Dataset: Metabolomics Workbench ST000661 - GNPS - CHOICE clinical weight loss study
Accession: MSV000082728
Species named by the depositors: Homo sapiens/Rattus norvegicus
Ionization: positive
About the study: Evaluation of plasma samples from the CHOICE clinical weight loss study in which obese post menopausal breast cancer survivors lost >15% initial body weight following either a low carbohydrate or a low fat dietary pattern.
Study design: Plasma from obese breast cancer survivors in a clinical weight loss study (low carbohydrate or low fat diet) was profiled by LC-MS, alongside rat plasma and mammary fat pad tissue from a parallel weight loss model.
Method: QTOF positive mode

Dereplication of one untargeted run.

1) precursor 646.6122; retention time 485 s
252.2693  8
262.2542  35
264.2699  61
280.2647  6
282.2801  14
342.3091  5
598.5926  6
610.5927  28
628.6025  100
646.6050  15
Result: Fragments are those of a ceramide. Mass fits Cer 42:3;O2, C42H79NO3, as [M+H]+. Sum composition; the individual chains are not resolved.
Assigned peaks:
252.2693 C17H34N+
262.2542 C18H32N+
264.2699 C18H34N+
280.2647 C18H34NO+
282.2801 C18H36NO+
598.5926 C41H76NO+ loss of CH4O2
610.5927 C42H76NO+ loss of 2 H2O
628.6025 C42H78NO2+ loss of H2O

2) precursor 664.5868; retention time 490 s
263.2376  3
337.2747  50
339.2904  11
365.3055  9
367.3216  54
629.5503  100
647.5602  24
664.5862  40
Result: Lipid: DG 18:2_20:1 (C41H74O5, [M+NH4]+).
Assigned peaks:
337.2747 C21H37O3+
339.2904 C21H39O3+
365.3055 C23H41O3+
367.3216 C23H43O3+
629.5503 C41H73O4+ loss of H2O + NH3
647.5602 C41H75O5+ loss of NH3
664.5862 C41H78NO5+ precursor

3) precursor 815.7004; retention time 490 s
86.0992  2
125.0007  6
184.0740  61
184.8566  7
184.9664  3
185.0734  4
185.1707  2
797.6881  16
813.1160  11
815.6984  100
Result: [M+H]+ of SM 42:1;O2, C47H95N2O6P (rule-based lipid annotation).
Assigned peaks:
125.0007 C2H6O4P+
184.0740 C5H15NO4P+
797.6881 C47H94N2O5P+ loss of H2O
815.6984 C47H96N2O6P+ precursor

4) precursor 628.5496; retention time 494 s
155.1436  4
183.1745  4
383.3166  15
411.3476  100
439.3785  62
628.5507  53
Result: Lipid: TG 34:0 (C37H70O6, [M+NH4]+). Sum composition; the individual chains are not resolved.
Assigned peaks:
383.3166 C23H43O4+
411.3476 C25H47O4+
439.3785 C27H51O4+
628.5507 C37H74NO6+ precursor

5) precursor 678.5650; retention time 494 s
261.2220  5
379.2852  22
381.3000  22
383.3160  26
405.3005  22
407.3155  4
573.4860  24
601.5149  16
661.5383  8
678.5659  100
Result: [M+NH4]+ of TG 38:3, C41H72O6 (rule-based lipid annotation).
Assigned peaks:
261.2220 C18H29O+
379.2852 C23H39O4+
381.3000 C23H41O4+
383.3160 C23H43O4+
405.3005 C25H41O4+
407.3155 C25H43O4+
573.4860 C37H65O4+
661.5383 C41H73O6+ loss of NH3
678.5659 C41H76NO6+ precursor

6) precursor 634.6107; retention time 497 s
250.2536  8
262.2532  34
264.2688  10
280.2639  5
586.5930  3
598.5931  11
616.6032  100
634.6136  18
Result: Ion C41H80NO3+, likely [M+H]+ of C41H79NO3; structure open.
Assigned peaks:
250.2536 C17H32N+
262.2532 C18H32N+
264.2688 C18H34N+
280.2639 C18H34NO+
598.5931 C41H76NO+ loss of 2 H2O
616.6032 C41H78NO2+ loss of H2O
634.6136 C41H80NO3+ precursor

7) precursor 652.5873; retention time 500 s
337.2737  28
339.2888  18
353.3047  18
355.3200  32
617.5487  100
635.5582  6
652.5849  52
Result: Level 3: DG 37:2 | C40H74O5 | [M+NH4]+. Sum composition; the individual chains are not resolved.
Assigned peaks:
337.2737 C21H37O3+
339.2888 C21H39O3+
353.3047 C22H41O3+
355.3200 C22H43O3+
617.5487 C40H73O4+ loss of H2O + NH3
652.5849 C40H78NO5+ precursor

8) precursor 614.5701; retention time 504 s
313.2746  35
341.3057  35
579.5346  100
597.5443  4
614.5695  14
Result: DG 16:0_18:0, C37H72O5, [M+NH4]+; diacylglycerol by its class-specific fragments.
Assigned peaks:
313.2746 C19H37O3+
341.3057 C21H41O3+
579.5346 C37H71O4+ loss of H2O + NH3
614.5695 C37H76NO5+ precursor

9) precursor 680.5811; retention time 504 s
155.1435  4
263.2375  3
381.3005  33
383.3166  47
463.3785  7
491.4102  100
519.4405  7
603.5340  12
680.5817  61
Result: [M+NH4]+ of TG 38:2, C41H74O6 (rule-based lipid annotation).
Assigned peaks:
155.1435 C10H19O+
381.3005 C23H41O4+
383.3166 C23H43O4+
463.3785 C29H51O4+
491.4102 C31H55O4+
519.4405 C33H59O4+
603.5340 C39H71O4+ loss of C2H7NO2
680.5817 C41H78NO6+ precursor

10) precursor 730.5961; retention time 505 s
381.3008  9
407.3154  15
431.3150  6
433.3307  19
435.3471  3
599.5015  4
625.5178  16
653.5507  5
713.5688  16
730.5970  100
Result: [M+NH4]+ of TG 42:5, C45H76O6 (rule-based lipid annotation). Sum composition; the individual chains are not resolved.
Assigned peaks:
381.3008 C23H41O4+
407.3154 C25H43O4+
431.3150 C27H43O4+
433.3307 C27H45O4+
435.3471 C27H47O4+
599.5015 C39H67O4+
625.5178 C41H69O4+
653.5507 C43H73O4+ loss of C2H7NO2
713.5688 C45H77O6+ loss of NH3
730.5970 C45H80NO6+ precursor

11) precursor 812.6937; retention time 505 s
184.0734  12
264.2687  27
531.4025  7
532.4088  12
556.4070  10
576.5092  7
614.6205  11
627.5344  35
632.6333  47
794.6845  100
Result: Ion C48H94NO8+, likely [M+H]+ of C48H93NO8; structure open. Likely class: Sphingolipids.
Assigned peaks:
184.0734 C9H12O4+•
264.2687 C18H34N+
632.6333 C42H82NO2+
794.6845 C48H92NO7+ loss of H2O

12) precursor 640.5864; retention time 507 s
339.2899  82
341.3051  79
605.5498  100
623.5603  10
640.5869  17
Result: Head-group and chain ions give diacylglycerol: DG 18:0_18:1, C39H74O5, [M+NH4]+.
Assigned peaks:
339.2899 C21H39O3+
341.3051 C21H41O3+
605.5498 C39H73O4+ loss of H2O + NH3
623.5603 C39H75O5+ loss of NH3
640.5869 C39H78NO5+ precursor

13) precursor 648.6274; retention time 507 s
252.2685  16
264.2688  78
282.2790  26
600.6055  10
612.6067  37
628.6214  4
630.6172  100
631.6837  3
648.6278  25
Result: Lipid: Cer 18:1;O2/24:1 (C42H81NO3, [M+H]+). Double-bond positions are not determined.
Assigned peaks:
252.2685 C17H34N+
264.2688 C18H34N+
282.2790 C18H36NO+
600.6055 C41H78NO+ loss of CH4O2
612.6067 C42H78NO+ loss of 2 H2O
630.6172 C42H80NO2+ loss of H2O
648.6278 C42H82NO3+ precursor

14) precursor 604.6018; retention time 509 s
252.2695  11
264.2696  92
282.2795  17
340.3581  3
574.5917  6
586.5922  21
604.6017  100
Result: The ion is C40H78NO2+. Likely class: Sphingolipids.
Assigned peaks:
252.2695 C17H34N+
264.2696 C18H34N+
282.2795 C18H36NO+
574.5917 C39H76NO+ loss of CH2O
586.5922 C40H76NO+ loss of H2O
604.6017 C40H78NO2+ precursor

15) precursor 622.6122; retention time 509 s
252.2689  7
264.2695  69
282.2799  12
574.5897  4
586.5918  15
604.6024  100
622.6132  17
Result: ceramide; Cer 18:1;O2/22:0; C40H79NO3; [M+H]+.
Assigned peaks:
252.2689 C17H34N+
264.2695 C18H34N+
282.2799 C18H36NO+
586.5918 C40H76NO+ loss of 2 H2O
604.6024 C40H78NO2+ loss of H2O
622.6132 C40H80NO3+ precursor

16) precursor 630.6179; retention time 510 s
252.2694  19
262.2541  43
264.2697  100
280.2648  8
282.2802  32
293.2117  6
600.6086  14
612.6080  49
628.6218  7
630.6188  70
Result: The ion is C42H80NO2+. Likely class: Sphingolipids. Co-elutes with 13, which gives this ion as a fragment: possibly formed in the source.
Assigned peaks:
252.2694 C17H34N+
262.2541 C18H32N+
264.2697 C18H34N+
280.2648 C18H34NO+
282.2802 C18H36NO+
600.6086 C41H78NO+ loss of CH2O
612.6080 C42H78NO+ loss of H2O
630.6188 C42H80NO2+ precursor

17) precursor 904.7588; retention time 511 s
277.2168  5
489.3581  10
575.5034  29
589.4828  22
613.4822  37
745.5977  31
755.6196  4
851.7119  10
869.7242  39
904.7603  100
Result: Ion C55H102NO8+, likely [M+NH4]+ of C55H98O8; structure open.
Assigned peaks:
277.2168 C18H29O2+
489.3581 C30H49O5+
575.5034 C37H67O4+
589.4828 C37H65O5+
745.5977 C46H81O7+
851.7119 C55H95O6+ loss of 2 H2O + NH3
869.7242 C55H97O7+ loss of H2O + NH3
904.7603 C55H102NO8+ precursor

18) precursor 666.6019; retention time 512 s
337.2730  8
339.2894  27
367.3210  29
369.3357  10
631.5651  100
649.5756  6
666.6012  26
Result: Lipid: DG 38:2 (C41H76O5, [M+NH4]+).
Assigned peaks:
337.2730 C21H37O3+
339.2894 C21H39O3+
367.3210 C23H43O3+
369.3357 C23H45O3+
631.5651 C41H75O4+ loss of H2O + NH3
649.5756 C41H77O5+ loss of NH3
666.6012 C41H80NO5+ precursor

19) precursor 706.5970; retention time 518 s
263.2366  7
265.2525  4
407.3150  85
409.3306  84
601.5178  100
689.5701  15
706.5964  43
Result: Ion C43H80NO6+, likely [M+NH4]+ of C43H76O6; structure open. Likely class: Glycerolipids.
Assigned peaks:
263.2366 C18H31O+
265.2525 C18H33O+
407.3150 C25H43O4+
409.3306 C25H45O4+
601.5178 C39H69O4+
689.5701 C43H77O6+ loss of NH3
706.5964 C43H80NO6+ precursor

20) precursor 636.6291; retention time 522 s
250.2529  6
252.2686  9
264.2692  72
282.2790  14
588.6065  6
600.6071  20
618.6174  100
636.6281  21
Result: Cer 18:1;O2/23:0, C41H81NO3, [M+H]+; ceramide by its class-specific fragments.
Assigned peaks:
250.2529 C17H32N+
252.2686 C17H34N+
264.2692 C18H34N+
282.2790 C18H36NO+
588.6065 C40H78NO+ loss of CH4O2
600.6071 C41H78NO+ loss of 2 H2O
618.6174 C41H80NO2+ loss of H2O
636.6281 C41H82NO3+ precursor

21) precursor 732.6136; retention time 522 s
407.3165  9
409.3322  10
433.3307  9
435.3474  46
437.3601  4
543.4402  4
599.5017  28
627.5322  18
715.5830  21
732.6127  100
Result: Lipid: TG 42:4 (C45H78O6, [M+NH4]+).
Assigned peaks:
407.3165 C25H43O4+
409.3322 C25H45O4+
433.3307 C27H45O4+
435.3474 C27H47O4+
543.4402 C35H59O4+
599.5017 C39H67O4+
627.5322 C41H71O4+
732.6127 C45H82NO6+ precursor

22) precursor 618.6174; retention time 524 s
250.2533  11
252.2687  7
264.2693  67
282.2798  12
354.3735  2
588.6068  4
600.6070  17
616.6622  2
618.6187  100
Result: The ion is C41H80NO2+. Likely class: Sphingolipids.
Assigned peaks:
250.2533 C17H32N+
252.2687 C17H34N+
264.2693 C18H34N+
282.2798 C18H36NO+
588.6068 C40H78NO+ loss of CH2O
600.6070 C41H78NO+ loss of H2O
618.6187 C41H80NO2+ precursor

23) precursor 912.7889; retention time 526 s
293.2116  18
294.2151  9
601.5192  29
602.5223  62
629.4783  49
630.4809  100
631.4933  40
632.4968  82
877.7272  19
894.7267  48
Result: No confident match or formula.

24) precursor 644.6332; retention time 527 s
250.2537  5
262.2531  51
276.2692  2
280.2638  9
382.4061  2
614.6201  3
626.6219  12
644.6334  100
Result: The ion is C43H82NO2+.
Assigned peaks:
250.2537 C17H32N+
262.2531 C18H32N+
276.2692 C19H34N+
280.2638 C18H34NO+
626.6219 C43H80NO+ loss of H2O
644.6334 C43H82NO2+ precursor

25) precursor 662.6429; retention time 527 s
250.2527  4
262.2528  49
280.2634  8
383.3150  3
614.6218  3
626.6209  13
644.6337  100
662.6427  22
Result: Ion C43H84NO3+, likely [M+H]+ of C43H83NO3; structure open.
Assigned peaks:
250.2527 C17H32N+
262.2528 C18H32N+
280.2634 C18H34NO+
626.6209 C43H80NO+ loss of 2 H2O
644.6337 C43H82NO2+ loss of H2O
662.6427 C43H84NO3+ precursor

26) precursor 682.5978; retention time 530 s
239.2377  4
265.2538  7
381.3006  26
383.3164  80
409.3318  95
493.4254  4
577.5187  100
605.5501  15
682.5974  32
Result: Level 3: TG 38:1 | C41H76O6 | [M+NH4]+.
Assigned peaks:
265.2538 C18H33O+
381.3006 C23H41O4+
383.3164 C23H43O4+
409.3318 C25H45O4+
493.4254 C31H57O4+
577.5187 C37H69O4+
605.5501 C39H73O4+ loss of C2H7NO2
682.5974 C41H80NO6+ precursor

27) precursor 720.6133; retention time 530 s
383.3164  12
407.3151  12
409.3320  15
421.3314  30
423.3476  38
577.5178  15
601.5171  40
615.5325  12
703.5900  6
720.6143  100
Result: Level 3: TG 41:3 | C44H78O6 | [M+NH4]+.
Assigned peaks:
383.3164 C23H43O4+
407.3151 C25H43O4+
409.3320 C25H45O4+
421.3314 C26H45O4+
423.3476 C26H47O4+
577.5178 C37H69O4+
601.5171 C39H69O4+
615.5325 C40H71O4+
703.5900 C44H79O6+ loss of NH3
720.6143 C44H82NO6+ precursor

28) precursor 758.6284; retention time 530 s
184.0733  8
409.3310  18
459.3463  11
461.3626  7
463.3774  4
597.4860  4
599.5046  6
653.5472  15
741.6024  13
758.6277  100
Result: Level 3: TG 44:5 | C47H80O6 | [M+NH4]+. Only the total of carbons and double bonds is known.
Assigned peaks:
409.3310 C25H45O4+
459.3463 C29H47O4+
461.3626 C29H49O4+
463.3774 C29H51O4+
597.4860 C39H65O4+
599.5046 C39H67O4+
741.6024 C47H81O6+ loss of NH3
758.6277 C47H84NO6+ precursor

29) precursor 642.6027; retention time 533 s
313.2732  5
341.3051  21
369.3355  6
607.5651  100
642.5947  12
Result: Head-group and chain ions give diacylglycerol: DG 18:0_18:0, C39H76O5, [M+NH4]+.
Assigned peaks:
313.2732 C19H37O3+
341.3051 C21H41O3+
369.3355 C23H45O3+
607.5651 C39H75O4+ loss of H2O + NH3

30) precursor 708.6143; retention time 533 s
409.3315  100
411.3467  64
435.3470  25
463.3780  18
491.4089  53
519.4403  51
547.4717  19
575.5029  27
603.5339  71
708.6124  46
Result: triacylglycerol; TG 40:2; C43H78O6; [M+NH4]+.
Assigned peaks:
409.3315 C25H45O4+
411.3467 C25H47O4+
435.3470 C27H47O4+
463.3780 C29H51O4+
491.4089 C31H55O4+
519.4403 C33H59O4+
547.4717 C35H63O4+
575.5029 C37H67O4+
603.5339 C39H71O4+
708.6124 C43H82NO6+ precursor

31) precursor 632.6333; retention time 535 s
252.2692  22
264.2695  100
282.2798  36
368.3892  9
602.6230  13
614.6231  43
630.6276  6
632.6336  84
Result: The ion is C42H82NO2+.
Assigned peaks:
252.2692 C17H34N+
264.2695 C18H34N+
282.2798 C18H36NO+
368.3892 C24H50NO+
602.6230 C41H80NO+ loss of CH2O
614.6231 C42H80NO+ loss of H2O

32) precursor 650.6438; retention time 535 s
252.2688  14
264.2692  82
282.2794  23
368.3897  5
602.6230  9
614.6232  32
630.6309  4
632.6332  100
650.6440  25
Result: [M+H]+ of Cer 18:1;O2/24:0, C42H83NO3 (rule-based lipid annotation). Double-bond positions are not determined.
Assigned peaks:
252.2688 C17H34N+
264.2692 C18H34N+
282.2794 C18H36NO+
368.3897 C24H50NO+
602.6230 C41H80NO+ loss of CH4O2
614.6232 C42H80NO+ loss of 2 H2O
632.6332 C42H82NO2+ loss of H2O
650.6440 C42H84NO3+ precursor

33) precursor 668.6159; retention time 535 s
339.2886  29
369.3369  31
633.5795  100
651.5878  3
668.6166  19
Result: Fragments are those of a diacylglycerol. Mass fits DG 18:1_20:0, C41H78O5, as [M+NH4]+.
Assigned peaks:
339.2886 C21H39O3+
369.3369 C23H45O3+
633.5795 C41H77O4+ loss of H2O + NH3
668.6166 C41H82NO5+ precursor

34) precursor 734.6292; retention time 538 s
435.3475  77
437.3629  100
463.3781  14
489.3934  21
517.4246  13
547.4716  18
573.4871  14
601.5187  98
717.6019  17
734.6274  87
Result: triacylglycerol; TG 42:3; C45H80O6; [M+NH4]+. Only the total of carbons and double bonds is known.
Assigned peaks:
435.3475 C27H47O4+
437.3629 C27H49O4+
463.3781 C29H51O4+
489.3934 C31H53O4+
517.4246 C33H57O4+
547.4716 C35H63O4+
573.4871 C37H65O4+
601.5187 C39H69O4+
717.6019 C45H81O6+ loss of NH3
734.6274 C45H84NO6+ precursor

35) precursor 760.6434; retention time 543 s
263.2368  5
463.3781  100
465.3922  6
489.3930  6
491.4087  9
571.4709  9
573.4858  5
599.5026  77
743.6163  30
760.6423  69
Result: Lipid: TG 44:4 (C47H82O6, [M+NH4]+).
Assigned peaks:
263.2368 C18H31O+
463.3781 C29H51O4+
465.3922 C29H53O4+
489.3930 C31H53O4+
491.4087 C31H55O4+
571.4709 C37H63O4+
573.4858 C37H65O4+
599.5026 C39H67O4+
743.6163 C47H83O6+ loss of NH3
760.6423 C47H86NO6+ precursor

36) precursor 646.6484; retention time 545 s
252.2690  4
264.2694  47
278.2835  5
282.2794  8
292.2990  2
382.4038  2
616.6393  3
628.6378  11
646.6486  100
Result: The ion is C43H84NO2+.
Assigned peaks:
252.2690 C17H34N+
264.2694 C18H34N+
278.2835 C19H36N+
282.2794 C18H36NO+
292.2990 C20H38N+
616.6393 C42H82NO+ loss of CH2O
628.6378 C43H82NO+ loss of H2O
646.6486 C43H84NO2+ precursor

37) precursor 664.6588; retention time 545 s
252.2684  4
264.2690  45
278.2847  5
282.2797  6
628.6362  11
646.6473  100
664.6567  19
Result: ceramide; Cer 18:1;O2/25:0; C43H85NO3; [M+H]+. Double-bond positions are not determined.
Assigned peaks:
252.2684 C17H34N+
264.2690 C18H34N+
278.2847 C19H36N+
282.2797 C18H36NO+
646.6473 C43H84NO2+ loss of H2O
664.6567 C43H86NO3+ precursor

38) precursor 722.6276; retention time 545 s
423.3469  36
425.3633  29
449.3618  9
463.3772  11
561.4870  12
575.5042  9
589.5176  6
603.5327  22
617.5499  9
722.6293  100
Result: [M+NH4]+ of TG 41:2, C44H80O6 (rule-based lipid annotation).
Assigned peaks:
423.3469 C26H47O4+
425.3633 C26H49O4+
449.3618 C28H49O4+
463.3772 C29H51O4+
561.4870 C36H65O4+
575.5042 C37H67O4+
589.5176 C38H69O4+
603.5327 C39H71O4+
617.5499 C40H73O4+
722.6293 C44H84NO6+ precursor
